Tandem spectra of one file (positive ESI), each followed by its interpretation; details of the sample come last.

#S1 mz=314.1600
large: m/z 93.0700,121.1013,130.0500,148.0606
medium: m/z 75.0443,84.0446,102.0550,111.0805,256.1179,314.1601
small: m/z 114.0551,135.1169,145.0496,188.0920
[M+H]+ of C15H23NO6; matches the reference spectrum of CC(=CCNC(CCC(=O)O)C(=O)O)CCC=C(C)C(=O)O. Stereochemistry is not determined. Eluted at 5.2 min.
Annotated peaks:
75.0443 C3H7O2+
84.0446 C4H6NO+
93.0700 C7H9+
102.0550 C4H8NO2+
111.0805 C7H11O+
130.0500 C5H8NO3+
148.0606 C5H10NO4+ from *NC(CCC(=O)O)C(=O)O
314.1601 C15H24NO6+ (precursor)

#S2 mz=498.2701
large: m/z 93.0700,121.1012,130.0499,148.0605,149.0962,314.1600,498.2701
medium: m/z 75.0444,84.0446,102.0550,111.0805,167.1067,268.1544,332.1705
Ion formula C25H40NO9+; adduct and structure open. Estimated probability 0.99. Eluted at 5.1 min.
Annotated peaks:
75.0444 C3H7O2+
84.0446 C4H6NO+
93.0700 C7H9+
102.0550 C4H8NO2+
111.0805 C7H11O+
130.0499 C5H8NO3+
148.0605 C5H10NO4+
149.0962 C10H13O+
167.1067 C10H15O2+
268.1544 C14H22NO4+
314.1600 C15H24NO6+
332.1705 C15H26NO7+
498.2701 C25H40NO9+ (precursor)

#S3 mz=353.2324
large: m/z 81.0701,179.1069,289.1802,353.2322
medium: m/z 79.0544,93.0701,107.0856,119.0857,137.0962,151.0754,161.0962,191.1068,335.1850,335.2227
Ion formula C20H33O5+; adduct and structure open. Estimated probability 0.99. Eluted at 5.2 min.
Annotated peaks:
79.0544 C6H7+
81.0701 C6H9+
93.0701 C7H9+
107.0856 C8H11+
119.0857 C9H11+
151.0754 C9H11O2+
161.0962 C11H13O+
179.1069 C11H15O2+
191.1068 C12H15O2+
289.1802 C18H25O3+ (loss of C2H8O2)
335.2227 C20H31O4+ (loss of H2O)
353.2322 C20H33O5+ (precursor)

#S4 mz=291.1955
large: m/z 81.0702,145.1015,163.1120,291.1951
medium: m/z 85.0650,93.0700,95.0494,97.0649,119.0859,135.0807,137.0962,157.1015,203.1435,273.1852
Ion formula C18H27O3+; adduct and structure open. Estimated probability 1.00. Eluted at 5.2 min.
Annotated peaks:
81.0702 C6H9+
85.0650 C5H9O+
93.0700 C7H9+
95.0494 C6H7O+
97.0649 C6H9O+
119.0859 C9H11+
135.0807 C9H11O+
145.1015 C11H13+
157.1015 C12H13+
163.1120 C11H15O+
203.1435 C14H19O+ (loss of C4H8O2)
273.1852 C18H25O2+ (loss of H2O)
291.1951 C18H27O3+ (precursor)

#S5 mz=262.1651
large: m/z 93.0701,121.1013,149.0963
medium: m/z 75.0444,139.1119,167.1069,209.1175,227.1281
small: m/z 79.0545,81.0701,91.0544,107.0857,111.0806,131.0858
Ion formula C12H24NO5+; adduct and structure open. Estimated probability 1.00. Eluted at 5.2 min.
Annotated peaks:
75.0444 C3H7O2+
79.0545 C6H7+
93.0701 C7H9+
107.0857 C8H11+
111.0806 C7H11O+
131.0858 C10H11+
139.1119 C9H15O+
149.0963 C10H13O+
167.1069 C10H15O2+ (loss of C2H9NO3)
209.1175 C12H17O3+ (loss of 2 H2O + NH3)
227.1281 C12H19O4+ (loss of H2O + NH3)

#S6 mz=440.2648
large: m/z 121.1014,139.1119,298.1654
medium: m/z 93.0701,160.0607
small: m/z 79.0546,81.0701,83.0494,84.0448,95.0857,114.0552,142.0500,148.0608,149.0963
Precursor ion composition C23H38NO7+; no structure assigned. Eluted at 5.3 min.
Annotated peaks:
79.0546 C6H7+
81.0701 C6H9+
93.0701 C7H9+
95.0857 C7H11+
139.1119 C9H15O+
160.0607 C6H10NO4+
298.1654 C15H24NO5+

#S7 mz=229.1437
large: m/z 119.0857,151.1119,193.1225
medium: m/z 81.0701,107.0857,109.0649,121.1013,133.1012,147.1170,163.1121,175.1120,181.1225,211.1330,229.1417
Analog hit: 12-hydroxyjasmonic acid | O=C(O)CC1CCC(=O)C1CC=CCCO | [M+H]+ | delta +2.0157 | +H2. Ion C12H21O4+, neutral C12H20O4. Treat the relationship as a lead only. Eluted at 5.2 min.
Annotated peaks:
81.0701 C6H9+
107.0857 C8H11+
109.0649 C7H9O+
119.0857 C9H11+
133.1012 C10H13+ (loss of C2H8O4)
147.1170 C11H15+ (loss of CH6O4)
151.1119 C10H15O+ (loss of C2H6O3)
163.1121 C11H15O+ (loss of CH6O3)
175.1120 C12H15O+ (loss of 3 H2O)
193.1225 C12H17O2+ (loss of 2 H2O)
211.1330 C12H19O3+ (loss of H2O)
229.1417 C12H21O4+ (precursor)

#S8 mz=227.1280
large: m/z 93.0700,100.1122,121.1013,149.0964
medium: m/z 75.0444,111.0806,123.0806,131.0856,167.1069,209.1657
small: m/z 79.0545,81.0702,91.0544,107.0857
Ion formula C12H19O4+; adduct and structure open. Estimated probability 1.00. Eluted at 5.2 min.
Annotated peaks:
75.0444 C3H7O2+
79.0545 C6H7+
81.0702 C6H9+
91.0544 C7H7+
93.0700 C7H9+
107.0857 C8H11+
111.0806 C7H11O+
123.0806 C8H11O+
131.0856 C10H11+ (loss of C2H8O4)
149.0964 C10H13O+ (loss of C2H6O3)
167.1069 C10H15O2+ (loss of C2H4O2)

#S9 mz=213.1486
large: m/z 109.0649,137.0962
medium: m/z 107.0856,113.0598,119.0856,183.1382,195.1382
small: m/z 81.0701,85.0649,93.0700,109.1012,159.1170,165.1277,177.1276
Ion formula C12H21O3+; adduct and structure open. Estimated probability 1.00. Eluted at 5.1 min.
Annotated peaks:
85.0649 C5H9O+
107.0856 C8H11+
109.0649 C7H9O+
113.0598 C6H9O2+
119.0856 C9H11+ (loss of C3H10O3)
159.1170 C12H15+ (loss of 3 H2O)
177.1276 C12H17O+ (loss of 2 H2O)
183.1382 C11H19O2+ (loss of CH2O)
195.1382 C12H19O2+ (loss of H2O)

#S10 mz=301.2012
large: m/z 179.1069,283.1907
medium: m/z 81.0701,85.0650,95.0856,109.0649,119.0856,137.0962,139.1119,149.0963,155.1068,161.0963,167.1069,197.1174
Likely formula C16H28O5 ([M+H]+, ion C16H29O5+). Estimated probability 0.86. Eluted at 5.3 min.
Annotated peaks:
81.0701 C6H9+
85.0650 C5H9O+
95.0856 C7H11+
109.0649 C7H9O+
119.0856 C9H11+
139.1119 C9H15O+
149.0963 C10H13O+
155.1068 C9H15O2+
161.0963 C11H13O+
167.1069 C10H15O2+
197.1174 C11H17O3+
283.1907 C16H27O4+ (loss of H2O)

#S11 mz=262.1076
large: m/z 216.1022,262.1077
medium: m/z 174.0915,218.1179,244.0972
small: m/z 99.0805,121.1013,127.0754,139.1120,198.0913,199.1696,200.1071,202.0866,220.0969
Likely formula C14H15NO4 ([M+H]+, ion C14H16NO4+). Estimated probability 0.90. Eluted at 5.2 min.
Annotated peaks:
174.0915 C11H12NO+ (loss of C3H4O3)
198.0913 C13H12NO+ (loss of CH2O2 + H2O)
200.1071 C13H14NO+ (loss of CH2O3)
202.0866 C12H12NO2+ (loss of C2H4O2)
216.1022 C13H14NO2+ (loss of CH2O2)
218.1179 C13H16NO2+ (loss of CO2)
220.0969 C12H14NO3+ (loss of C2H2O)
244.0972 C14H14NO3+ (loss of H2O)
262.1077 C14H16NO4+ (precursor)

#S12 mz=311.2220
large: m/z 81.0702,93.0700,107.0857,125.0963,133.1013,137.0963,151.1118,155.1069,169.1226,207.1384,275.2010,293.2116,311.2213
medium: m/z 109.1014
Ion formula C18H31O4+; adduct and structure open. Estimated probability 0.99. Eluted at 5.3 min.
Annotated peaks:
81.0702 C6H9+
93.0700 C7H9+
107.0857 C8H11+
109.1014 C8H13+
125.0963 C8H13O+
133.1013 C10H13+
151.1118 C10H15O+
155.1069 C9H15O2+
169.1226 C10H17O2+
207.1384 C13H19O2+
275.2010 C18H27O2+ (loss of 2 H2O)
293.2116 C18H29O3+ (loss of H2O)
311.2213 C18H31O4+ (precursor)

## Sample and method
MS platform: Q Exactive
Run type: standard
Material: 7'-COOH-L-NGG
Method: Q Exactive
Study: 220420 PcuspJA EnvMetabOrbi
Repository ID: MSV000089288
